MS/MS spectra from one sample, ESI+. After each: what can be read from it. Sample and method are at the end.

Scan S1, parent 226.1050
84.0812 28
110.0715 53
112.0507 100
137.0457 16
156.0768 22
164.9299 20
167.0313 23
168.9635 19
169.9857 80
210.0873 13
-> Ion formula C9H17NNaO4+; adduct and structure open. This ion alone may not settle the call. Confidence 0.97. Retention 18 s.

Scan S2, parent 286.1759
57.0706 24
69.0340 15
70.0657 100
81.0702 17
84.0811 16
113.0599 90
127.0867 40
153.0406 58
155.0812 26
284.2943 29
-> Assigned ions: 155.0812 C7H11N2O2+, 127.0867 C6H11N2O+, 113.0599 C6H9O2+, 81.0702 C6H9+, 70.0657 C4H8N+, 57.0706 C4H9+. Likely formula C13H23N3O4 ([M+H]+, ion C13H24N3O4+). Confidence 0.95. Retention 76 s.

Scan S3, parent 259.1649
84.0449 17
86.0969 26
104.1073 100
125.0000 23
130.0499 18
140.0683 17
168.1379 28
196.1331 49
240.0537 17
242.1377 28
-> Fragments: 196.1331 C11H18NO2+, 168.1379 C10H18NO+, 104.1073 C5H14NO+. Tentative composition C12H23N2O4+. Confidence 0.77. Retention 116 s.

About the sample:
Organism or sample type: Mus musculus
Instrument: Q Exactive
Sample metadata: method: C8 column, positive mode, Q Exactive; treatment: carnitine; latitude and longitude as deposited: 35.19 N, 97.44 W; material: heart slices; extract: methanol-water (1:1)
Data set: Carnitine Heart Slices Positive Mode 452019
